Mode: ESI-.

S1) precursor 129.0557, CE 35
(85.029,100) = C4H5O2- (loss of C2H4O), (87.008,41) = C3H3O3- (loss of C3H6), (57.034,30) = C3H5O- (loss of C3H4O2),
(60.009,29), (129.055,27) = C6H9O3- precursor, (59.014,24) = C2H3O2- (loss of C4H6O),
(98.939,20), (83.050,14) = C5H7O- (loss of CH2O2), (111.045,12) = C6H7O2- (loss of H2O),
(85.066,11) = C5H9O- (loss of CO2), (101.024,5) = C4H5O3- (loss of C2H4), (81.034,5) = C5H5O- (loss of CH4O2),
(58.030,5), (84.943,4)
Annotation: Composition C6H9O3-; not identified further. Estimated probability 1.00. Retention 81 s.

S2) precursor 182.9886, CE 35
(68.995,100) = CF3-, (112.985,80) = C2F3O2- (loss of CHF3), (61.988,39)
Annotation: Composition C3HF6O2-; not identified further. Class: Organooxygen compounds. Estimated probability 0.99. Retention 83 s.

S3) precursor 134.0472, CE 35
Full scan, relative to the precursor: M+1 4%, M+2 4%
(134.047,100) = C5H4N5- precursor, (107.036,36) = C4H3N4- (loss of HCN), (80.965,24),
(92.025,12) = C4H2N3- (loss of CH2N2), (79.957,3), (65.014,3) = C3HN2- (loss of C2H3N3),
(68.025,2), (116.920,2)
Annotation: Best structure, with high confidence: Adenine, Nc1nc[nH]c2ncnc1-2 (C5H5N5, [M-H]-). Estimated probability 0.90. Retention 85 s.
Chance of each structure for C5H5N5 [M-H]-: 90% Adenine, Nc1nc[nH]c2ncnc1-2; 10% something else

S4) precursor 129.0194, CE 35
(85.029,100) = C4H5O2- (loss of CO2), (87.009,31) = C3H3O3- (loss of C2H2O), (57.034,19) = C3H5O- (loss of C2O3),
(59.014,16) = C2H3O2- (loss of C3H2O2), (60.009,15), (129.019,14) = C5H5O4- precursor,
(83.050,11), (111.045,11), (98.939,7),
(85.066,6), (58.030,5), (81.034,5),
(84.943,4)
Annotation: Ion C5H5O4-, likely [M-H]- of C5H6O4; structure open. Estimated probability 0.99. Retention 86 s.
Chance of each structure for C5H6O4 [M-H]-: 30% Acetylpyruvic acid, CC(=O)CC(=O)C(=O)O; 22% 3-hydroxy-3-methyloxolane-2,5-dione, CC1(O)CC(=O)OC1=O; 7% 3-hydroxy-4-oxopent-2-enoic acid, CC(=O)C(O)=CC(=O)O; 41% something else

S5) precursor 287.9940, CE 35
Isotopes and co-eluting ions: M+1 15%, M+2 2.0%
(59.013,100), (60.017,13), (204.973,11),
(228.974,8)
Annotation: Not annotated. Retention 90 s.

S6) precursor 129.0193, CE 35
(85.029,100) = C4H5O2- (loss of CO2), (87.008,33) = C3H3O3- (loss of C2H2O), (60.009,22),
(59.013,21) = C2H3O2- (loss of C3H2O2), (57.034,21) = C3H5O- (loss of C2O3), (129.019,11) = C5H5O4- precursor,
(83.050,10), (85.065,9), (111.045,9),
(98.939,4), (84.943,4)
Annotation: Ion C5H5O4-, likely [M-H]- of C5H6O4; structure open. Estimated probability 1.00. Retention 91 s.
Chance of each structure for C5H6O4 [M-H]-: 30% Acetylpyruvic acid, CC(=O)CC(=O)C(=O)O; 22% 3-hydroxy-3-methyloxolane-2,5-dione, CC1(O)CC(=O)OC1=O; 7% 3-hydroxy-4-oxopent-2-enoic acid, CC(=O)C(O)=CC(=O)O; 41% something else

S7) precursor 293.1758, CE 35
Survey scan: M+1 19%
(221.154,100) = C14H21O2- (loss of C3H4O2), (236.105,62) = C13H16O4-•, (220.146,48) = C14H20O2-•,
(61.988,23), (274.880,21), (232.924,20),
(214.913,15), (293.176,11) = C17H25O4- precursor, (192.115,10) = C12H16O2-•,
(193.159,9) = C13H21O-, (136.089,7), (96.960,6),
(205.122,5) = C13H17O2- (loss of C4H8O2), (177.091,5) = C11H13O2-
Annotation: Composition C17H25O4-; not identified further. Estimated probability 1.00. Retention 93 s.

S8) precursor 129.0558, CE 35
(85.029,100) = C4H5O2- (loss of C2H4O), (87.009,33) = C3H3O3- (loss of C3H6), (57.034,31) = C3H5O- (loss of C3H4O2),
(129.055,25) = C6H9O3- precursor, (60.009,19), (59.014,18) = C2H3O2- (loss of C4H6O),
(111.045,12) = C6H7O2- (loss of H2O), (83.050,9) = C5H7O- (loss of CH2O2), (85.066,9) = C5H9O- (loss of CO2),
(58.029,6), (86.024,4)
Annotation: Composition C6H9O3-; not identified further. Estimated probability 1.00. Retention 93 s.

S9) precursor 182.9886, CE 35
(68.995,100) = CF3-, (112.985,84) = C2F3O2- (loss of CHF3), (61.988,45),
(96.960,5)
Annotation: Composition C3HF6O2-; not identified further. Estimated probability 0.99. Retention 94 s.

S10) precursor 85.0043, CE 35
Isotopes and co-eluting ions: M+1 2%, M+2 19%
(85.004,100) = C2HN2O2- precursor, (57.993,8) = CNO2- (loss of HCN), (54.069,1)
Annotation: Ion C2HN2O2-, likely [M-H]- of C2H2N2O2; structure open. Estimated probability 0.92. Retention 95 s.

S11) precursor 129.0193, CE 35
(85.029,100) = C4H5O2- (loss of CO2), (87.008,27) = C3H3O3- (loss of C2H2O), (60.009,18),
(57.034,16) = C3H5O- (loss of C2O3), (59.014,13) = C2H3O2- (loss of C3H2O2), (111.045,12),
(129.019,9) = C5H5O4- precursor, (83.050,7), (85.066,7),
(84.943,6)
Annotation: Ion C5H5O4-, likely [M-H]- of C5H6O4; structure open. Estimated probability 1.00. Retention 96 s.
Chance of each structure for C5H6O4 [M-H]-: 30% Acetylpyruvic acid, CC(=O)CC(=O)C(=O)O; 22% 3-hydroxy-3-methyloxolane-2,5-dione, CC1(O)CC(=O)OC1=O; 7% 3-hydroxy-4-oxopent-2-enoic acid, CC(=O)C(O)=CC(=O)O; 41% something else

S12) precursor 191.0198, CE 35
(111.008,100) = C5H3O3- (loss of CH4O4), (87.008,52) = C3H3O3-, (85.029,24) = C4H5O2-,
(191.019,10) = C6H7O7- precursor, (57.034,8) = C3H5O-, (59.013,7) = C2H3O2- acetate or sugar cross-ring ion,
(67.019,7) = C4H3O-, (129.019,6) = C5H5O4- (loss of CH2O3)
Annotation: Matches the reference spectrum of Citric acid. Formula C6H8O7, ion [M-H]-, structure C(=O)(O)CC(O)(CC(=O)O)C(=O)O. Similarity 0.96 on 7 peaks. Retention 97 s.

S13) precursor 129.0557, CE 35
(85.029,100) = C4H5O2- (loss of C2H4O), (87.008,27) = C3H3O3- (loss of C3H6), (57.034,19) = C3H5O- (loss of C3H4O2),
(129.055,18) = C6H9O3- precursor, (60.009,16), (59.014,15) = C2H3O2- (loss of C4H6O),
(85.066,7) = C5H9O- (loss of CO2), (111.045,6) = C6H7O2- (loss of H2O), (83.050,6) = C5H7O- (loss of CH2O2)
Annotation: Composition C6H9O3-; not identified further. Estimated probability 1.00. Retention 98 s.

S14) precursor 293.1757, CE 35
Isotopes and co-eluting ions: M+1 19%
(221.154,100) = C14H21O2- (loss of C3H4O2), (236.105,67) = C13H16O4-•, (220.146,50) = C14H20O2-•,
(274.880,27), (232.924,24), (214.913,16),
(193.159,15) = C13H21O-, (61.988,14), (293.176,14) = C17H25O4- precursor,
(192.115,9), (136.089,7), (96.960,6),
(205.123,5) = C13H17O2- (loss of C4H8O2), (275.879,4), (71.014,4) = C3H3O2-,
(249.185,4) = C16H25O2- (loss of CO2)
Annotation: Composition C17H25O4-; not identified further. Class: Prenol lipids. Estimated probability 1.00. Retention 101 s.

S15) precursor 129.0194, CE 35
(85.029,100) = C4H5O2- (loss of CO2), (87.008,31) = C3H3O3- (loss of C2H2O), (57.034,19) = C3H5O- (loss of C2O3),
(129.019,17) = C5H5O4- precursor, (60.009,16), (59.013,15) = C2H3O2- (loss of C3H2O2),
(111.045,11), (85.066,8), (83.050,7),
(84.943,7)
Annotation: Ion C5H5O4-, likely [M-H]- of C5H6O4; structure open. Estimated probability 1.00. Retention 101 s.
Chance of each structure for C5H6O4 [M-H]-: 30% Acetylpyruvic acid, CC(=O)CC(=O)C(=O)O; 22% 3-hydroxy-3-methyloxolane-2,5-dione, CC1(O)CC(=O)OC1=O; 7% 3-hydroxy-4-oxopent-2-enoic acid, CC(=O)C(O)=CC(=O)O; 41% something else

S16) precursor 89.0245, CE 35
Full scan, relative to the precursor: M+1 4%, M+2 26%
(89.024,100) = C3H5O3- precursor, (59.013,26) = C2H3O2- (loss of CH2O), (71.014,6) = C3H3O2- (loss of H2O),
(59.000,5), (71.967,5)
Annotation: Ion C3H5O3-, likely [M-H]- of C3H6O3; structure open. Estimated probability 0.93. Retention 102 s.
Chance of each structure for C3H6O3 [M-H]-: 36% Dihydroxyacetone, O=C(CO)CO; 8% 3-hydroxypropionic acid, O=C(O)CCO; 5% Methoxyacetic acid, COCC(=O)O; 3% cyclopropane-1,1,2-triol, OC1CC1(O)O; 48% something else

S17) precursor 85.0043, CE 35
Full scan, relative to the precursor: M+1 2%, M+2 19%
(85.004,100) = C2HN2O2- precursor, (57.993,8) = CNO2- (loss of HCN), (68.001,2) = C2N2O-•,
(60.956,1), (51.920,1), (77.887,1)
Annotation: Ion C2HN2O2-, likely [M-H]- of C2H2N2O2; structure open. Estimated probability 0.98. Retention 104 s.
Chance of each structure for C2H2N2O2 [M-H]-: 44% 1-cyano-N-hydroxyformamide, N#CC(=O)NO; 9% Furoxan, [O-][n+]1ccno1; 47% something else

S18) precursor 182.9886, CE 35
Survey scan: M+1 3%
(68.995,100) = CF3-, (112.985,83) = C2F3O2- (loss of CHF3), (61.988,18),
(96.960,5)
Annotation: Composition C3HF6O2-; not identified further. Estimated probability 0.99. Retention 104 s.

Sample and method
Organism or sample type: Homo sapiens
MS platform: Thermo Orbitrap Fusion Lumos Tribrid
Clinical group: leukemia
Method: HILIC negative mode
Material: pre-infusion CD19 CAR-T cells
This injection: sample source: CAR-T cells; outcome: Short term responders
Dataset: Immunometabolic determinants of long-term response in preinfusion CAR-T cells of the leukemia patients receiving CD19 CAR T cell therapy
